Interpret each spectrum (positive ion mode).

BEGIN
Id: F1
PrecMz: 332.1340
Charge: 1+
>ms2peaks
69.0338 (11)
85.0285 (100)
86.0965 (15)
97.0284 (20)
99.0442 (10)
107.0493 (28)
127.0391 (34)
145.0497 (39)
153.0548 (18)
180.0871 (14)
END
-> The ion is C14H22NO8+. (p = 1.00). Observed at 0.7 min.
Fragment ions: m/z 69.0338 C4H5O+; m/z 85.0285 C4H5O2+; m/z 97.0284 C5H5O2+; m/z 99.0442 C5H7O2+; m/z 107.0493 C7H7O+; m/z 127.0391 C6H7O3+; m/z 145.0497 C6H9O4+; m/z 153.0548 C8H9O3+; m/z 180.0871 C6H14NO5+

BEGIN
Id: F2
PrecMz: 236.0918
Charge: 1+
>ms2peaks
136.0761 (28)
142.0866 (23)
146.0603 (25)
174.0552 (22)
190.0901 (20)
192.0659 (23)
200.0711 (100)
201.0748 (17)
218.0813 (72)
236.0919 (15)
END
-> Ion C12H14NO4+, likely [M+H]+ of C12H13NO4; structure open. (p = 0.93). Observed at 0.5 min.
Fragment ions: m/z 136.0761 C8H10NO+; m/z 146.0603 C9H8NO+ (C3H6O3 lost); m/z 174.0552 C10H8NO2+ (C2H6O2 lost); m/z 192.0659 C10H10NO3+ (C2H4O lost); m/z 200.0711 C12H10NO2+ (2 H2O lost); m/z 218.0813 C12H12NO3+ (H2O lost); m/z 236.0919 C12H14NO4+ precursor

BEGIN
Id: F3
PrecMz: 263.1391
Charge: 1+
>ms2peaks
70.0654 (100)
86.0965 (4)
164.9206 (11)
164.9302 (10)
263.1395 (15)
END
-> Ion C14H19N2O3+, likely [M+H]+ of C14H18N2O3; structure open. (p = 0.98). Observed at 1.3 min.
Structure candidates for C14H18N2O3 [M+H]+, most likely first: Prolylyphenylalanine, O=C(O)C(Cc1ccccc1)NC(=O)C1CCCN1 (0.46); something else (0.54)
Fragment ions: m/z 70.0654 C4H8N+; m/z 86.0965 C5H12N+; m/z 263.1395 C14H19N2O3+ precursor

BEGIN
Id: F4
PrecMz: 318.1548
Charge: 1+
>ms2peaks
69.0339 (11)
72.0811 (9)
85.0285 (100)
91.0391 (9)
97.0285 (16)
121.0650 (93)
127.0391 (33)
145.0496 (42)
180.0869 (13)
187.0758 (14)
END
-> The ion is C14H24NO7+. (p = 1.00). Observed at 0.6 min.
Fragment ions: m/z 69.0339 C4H5O+; m/z 85.0285 C4H5O2+; m/z 91.0391 C3H7O3+; m/z 97.0285 C5H5O2+; m/z 121.0650 C8H9O+; m/z 127.0391 C6H7O3+; m/z 145.0496 C6H9O4+; m/z 180.0869 C6H14NO5+; m/z 187.0758 C12H11O2+

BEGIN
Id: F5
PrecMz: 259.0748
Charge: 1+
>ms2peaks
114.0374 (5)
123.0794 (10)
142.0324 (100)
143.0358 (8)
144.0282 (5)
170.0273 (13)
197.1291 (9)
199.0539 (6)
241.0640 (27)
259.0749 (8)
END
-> Ion C10H15N2O4S+, likely [M+H]+ of C10H14N2O4S; structure open. Class: Carboxylic acids and derivatives. (p = 0.95). Observed at 1.4 min.
Fragment ions: m/z 114.0374 C5H8NS+; m/z 142.0324 C6H8NOS+; m/z 170.0273 C7H8NO2S+ (C3H7NO2 lost); m/z 199.0539 C8H11N2O2S+ (C2H4O2 lost); m/z 241.0640 C10H13N2O3S+ (H2O lost); m/z 259.0749 C10H15N2O4S+ precursor

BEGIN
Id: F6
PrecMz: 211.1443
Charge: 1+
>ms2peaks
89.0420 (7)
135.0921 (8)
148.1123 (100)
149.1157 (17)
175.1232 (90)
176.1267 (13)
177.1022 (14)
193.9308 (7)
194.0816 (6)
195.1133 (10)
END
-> The ion is C11H19N2O2+. (p = 0.99). Observed at 1.0 min.
Fragment ions: m/z 135.0921 C8H11N2+ (C3H8O2 lost); m/z 148.1123 C10H14N+ (CH5NO2 lost); m/z 175.1232 C11H15N2+ (2 H2O lost); m/z 177.1022 C10H13N2O+ (CH6O lost); m/z 195.1133 C10H15N2O2+ (CH4 lost)

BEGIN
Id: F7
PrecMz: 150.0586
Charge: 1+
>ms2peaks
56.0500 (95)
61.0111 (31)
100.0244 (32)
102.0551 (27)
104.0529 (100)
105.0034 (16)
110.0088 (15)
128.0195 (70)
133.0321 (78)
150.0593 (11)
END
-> Tentative: Methionine (C5H11NO2S, [M+H]+), CSCCC(N)C(=O)O, or a close isomer. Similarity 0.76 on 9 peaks. Observed at 0.5 min.
Fragment ions: m/z 56.0500 C3H6N+ (C2H6O2S lost); m/z 61.0111 C2H5S+ (C3H7NO2 lost); m/z 102.0551 C4H8NO2+ (CH4S lost); m/z 104.0529 C4H10NS+ (CH2O2 lost); m/z 133.0321 C5H9O2S+ (NH3 lost); m/z 150.0593 C5H12NO2S+ precursor

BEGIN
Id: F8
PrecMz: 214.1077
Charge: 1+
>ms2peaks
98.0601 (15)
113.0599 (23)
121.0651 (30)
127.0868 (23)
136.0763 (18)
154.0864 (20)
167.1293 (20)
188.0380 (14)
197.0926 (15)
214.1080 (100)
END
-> The ion is C10H16NO4+. (p = 0.99). Observed at 0.5 min.
Fragment ions: m/z 98.0601 C5H8NO+; m/z 113.0599 C6H9O2+; m/z 121.0651 C8H9O+ (C2H7NO3 lost); m/z 136.0763 C8H10NO+ (C2H6O3 lost); m/z 154.0864 C8H12NO2+ (C2H4O2 lost); m/z 214.1080 C10H16NO4+ precursor

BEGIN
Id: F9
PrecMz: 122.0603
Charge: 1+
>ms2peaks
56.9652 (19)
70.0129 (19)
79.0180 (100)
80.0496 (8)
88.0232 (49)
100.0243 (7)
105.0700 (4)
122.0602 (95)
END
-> The ion is C7H8NO+. (p = 1.00). Observed at 1.3 min.
Fragment ions: m/z 79.0180 C5H3O+ (C2H5N lost); m/z 80.0496 C5H6N+ (C2H2O lost); m/z 122.0602 C7H8NO+ precursor

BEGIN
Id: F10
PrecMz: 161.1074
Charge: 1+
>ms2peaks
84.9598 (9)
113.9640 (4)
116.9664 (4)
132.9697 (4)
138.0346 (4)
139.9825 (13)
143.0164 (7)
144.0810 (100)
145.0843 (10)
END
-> Ion C10H13N2+, likely [M+H]+ of C10H12N2; structure open. (p = 0.97). Observed at 1.4 min.
Structure candidates for C10H12N2 [M+H]+, most likely first: Tryptamine, NCCc1c[nH]c2ccccc12 (0.37); 1-(1H-indol-3-yl)ethanamine, CC(N)c1c[nH]c2ccccc12 (0.03); something else (0.60)
Fragment ions: m/z 144.0810 C10H10N+ (NH3 lost)

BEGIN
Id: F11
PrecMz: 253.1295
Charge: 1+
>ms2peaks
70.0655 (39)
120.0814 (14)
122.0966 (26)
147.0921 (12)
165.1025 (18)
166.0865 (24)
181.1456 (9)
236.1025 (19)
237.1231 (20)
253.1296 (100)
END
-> Ion C11H17N4O3+, likely [M+H]+ of C11H16N4O3; structure open. (p = 0.78). Observed at 0.7 min.
Fragment ions: m/z 70.0655 C4H8N+; m/z 120.0814 C8H10N+; m/z 122.0966 C8H12N+; m/z 147.0921 C9H11N2+; m/z 165.1025 C9H13N2O+ (C2H4N2O2 lost); m/z 166.0865 C9H12NO2+ (C2H5N3O lost); m/z 181.1456 C9H17N4+ (C2O3 lost); m/z 236.1025 C11H14N3O3+ (NH3 lost); m/z 253.1296 C11H17N4O3+ precursor

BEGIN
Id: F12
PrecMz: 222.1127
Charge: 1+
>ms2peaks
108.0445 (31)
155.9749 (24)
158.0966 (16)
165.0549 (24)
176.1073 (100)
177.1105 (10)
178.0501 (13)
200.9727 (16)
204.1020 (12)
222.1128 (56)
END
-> Ion C12H16NO3+, likely [M+H]+ of C12H15NO3; structure open. (p = 0.94). Observed at 0.7 min.
Structure candidates for C12H15NO3 [M+H]+, most likely first: 2-(2-oxopropylamino)-3-phenylpropanoic acid, CC(=O)CNC(Cc1ccccc1)C(=O)O (0.10); 2-(cyclopropylamino)-3-(4-hydroxyphenyl)propanoic acid, O=C(O)C(Cc1ccc(O)cc1)NC1CC1 (0.05); something else (0.85)
Fragment ions: m/z 108.0445 C6H6NO+; m/z 158.0966 C11H12N+ (CH2O2 + H2O lost); m/z 165.0549 C9H9O3+ (C3H7N lost); m/z 176.1073 C11H14NO+ (CH2O2 lost); m/z 178.0501 C9H8NO3+ (C3H8 lost); m/z 204.1020 C12H14NO2+ (H2O lost); m/z 222.1128 C12H16NO3+ precursor

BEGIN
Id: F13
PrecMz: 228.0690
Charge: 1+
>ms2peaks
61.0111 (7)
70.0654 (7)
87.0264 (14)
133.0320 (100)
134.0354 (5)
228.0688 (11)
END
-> Tentative composition C10H14NO3S+. (p = 0.70). Observed at 0.6 min.
Structure candidates for C10H14NO3S [M]+, most likely first: CSCCC(C(=O)O)[n+]1cccc(O)c1 (in silico) (0.17); something else (0.83)
Fragment ions: m/z 61.0111 C2H5S+; m/z 70.0654 C4H8N+; m/z 87.0264 C4H7S+; m/z 133.0320 C5H9O2S+ (C5H5NO lost); m/z 228.0688 C10H14NO3S+ precursor

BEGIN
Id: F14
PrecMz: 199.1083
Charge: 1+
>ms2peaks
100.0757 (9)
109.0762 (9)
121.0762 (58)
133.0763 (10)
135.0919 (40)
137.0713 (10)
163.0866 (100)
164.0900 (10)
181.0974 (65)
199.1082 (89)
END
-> The ion is C9H15N2O3+. (p = 1.00). Observed at 0.5 min.
Fragment ions: m/z 100.0757 C5H10NO+ (C4H5NO2 lost); m/z 109.0762 C6H9N2+ (C3H6O3 lost); m/z 121.0762 C7H9N2+ (C2H6O3 lost); m/z 133.0763 C8H9N2+ (CH6O3 lost); m/z 135.0919 C8H11N2+ (CH2O2 + H2O lost); m/z 137.0713 C7H9N2O+ (C2H6O2 lost); m/z 163.0866 C9H11N2O+ (2 H2O lost); m/z 181.0974 C9H13N2O2+ (H2O lost); m/z 199.1082 C9H15N2O3+ precursor

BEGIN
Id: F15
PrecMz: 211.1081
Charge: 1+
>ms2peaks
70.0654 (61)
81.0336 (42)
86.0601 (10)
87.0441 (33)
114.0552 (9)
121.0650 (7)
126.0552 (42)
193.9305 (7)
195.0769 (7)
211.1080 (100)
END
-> The ion is C10H15N2O3+. (p = 0.98). Observed at 0.5 min.
Fragment ions: m/z 70.0654 C4H8N+; m/z 81.0336 C5H5O+; m/z 86.0601 C4H8NO+; m/z 87.0441 C4H7O2+; m/z 114.0552 C5H8NO2+ (C5H7NO lost); m/z 121.0650 C8H9O+ (C2H6N2O2 lost); m/z 126.0552 C6H8NO2+ (C4H7NO lost); m/z 195.0769 C9H11N2O3+ (CH4 lost); m/z 211.1080 C10H15N2O3+ precursor

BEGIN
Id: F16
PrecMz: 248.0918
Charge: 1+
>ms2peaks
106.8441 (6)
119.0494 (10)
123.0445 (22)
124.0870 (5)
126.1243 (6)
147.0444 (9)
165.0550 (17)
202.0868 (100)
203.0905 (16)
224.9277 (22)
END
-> Ion C13H14NO4+, likely [M+H]+ of C13H13NO4; structure open. (p = 0.96). Observed at 1.5 min.
Structure candidates for C13H13NO4 [M+H]+, most likely first: 2-(but-2-ynoylamino)-3-(4-hydroxyphenyl)propanoic acid, CC#CC(=O)NC(Cc1ccc(O)cc1)C(=O)O (0.40); something else (0.60)
Fragment ions: m/z 119.0494 C8H7O+; m/z 123.0445 C7H7O2+; m/z 147.0444 C9H7O2+; m/z 165.0550 C9H9O3+ (C4H5NO lost); m/z 202.0868 C12H12NO2+ (CH2O2 lost)

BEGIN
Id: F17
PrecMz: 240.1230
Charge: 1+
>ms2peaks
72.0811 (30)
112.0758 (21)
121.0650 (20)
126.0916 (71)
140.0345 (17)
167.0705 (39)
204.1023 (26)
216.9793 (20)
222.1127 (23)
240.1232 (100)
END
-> The ion is C12H18NO4+. (p = 0.99). Observed at 0.4 min.
Fragment ions: m/z 72.0811 C4H10N+; m/z 112.0758 C6H10NO+; m/z 121.0650 C8H9O+; m/z 126.0916 C7H12NO+; m/z 140.0345 C6H6NO3+; m/z 167.0705 C9H11O3+ (C3H7NO lost); m/z 204.1023 C12H14NO2+ (2 H2O lost); m/z 222.1127 C12H16NO3+ (H2O lost); m/z 240.1232 C12H18NO4+ precursor

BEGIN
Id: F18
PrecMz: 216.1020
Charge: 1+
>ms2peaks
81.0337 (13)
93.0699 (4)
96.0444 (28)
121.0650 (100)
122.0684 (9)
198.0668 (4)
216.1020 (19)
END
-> Ion C13H14NO2+, likely [M+H]+ of C13H13NO2; structure open. (p = 0.78). Observed at 0.8 min.
Fragment ions: m/z 81.0337 C5H5O+; m/z 93.0699 C7H9+; m/z 96.0444 C5H6NO+; m/z 121.0650 C8H9O+ (C5H5NO lost); m/z 216.1020 C13H14NO2+ precursor

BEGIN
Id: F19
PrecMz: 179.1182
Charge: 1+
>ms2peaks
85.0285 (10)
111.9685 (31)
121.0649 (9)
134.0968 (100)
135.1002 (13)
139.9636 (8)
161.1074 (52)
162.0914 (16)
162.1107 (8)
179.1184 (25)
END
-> The ion is C10H15N2O+. (p = 1.00). Observed at 0.6 min.
Fragment ions: m/z 121.0649 C8H9O+ (C2H6N2 lost); m/z 134.0968 C9H12N+ (CH3NO lost); m/z 161.1074 C10H13N2+ (H2O lost); m/z 162.0914 C10H12NO+ (NH3 lost); m/z 179.1184 C10H15N2O+ precursor

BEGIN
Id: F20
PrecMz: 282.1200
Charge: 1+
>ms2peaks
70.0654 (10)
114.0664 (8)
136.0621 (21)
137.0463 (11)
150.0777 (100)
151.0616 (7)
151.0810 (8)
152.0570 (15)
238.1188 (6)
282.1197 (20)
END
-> The ion is C11H16N5O4+. (p = 1.00). Observed at 0.5 min.
Fragment ions: m/z 70.0654 C4H8N+; m/z 114.0664 C4H8N3O+; m/z 136.0621 C5H6N5+; m/z 137.0463 C5H5N4O+; m/z 150.0777 C6H8N5+; m/z 151.0616 C6H7N4O+; m/z 152.0570 C5H6N5O+; m/z 282.1197 C11H16N5O4+ precursor

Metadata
Organism: Mus musculus
Mass spectrometer: Q Exactive
Sample metadata: a blank or control run
Material: feces
Dataset: Mono-Colonized GF Reporter Mice
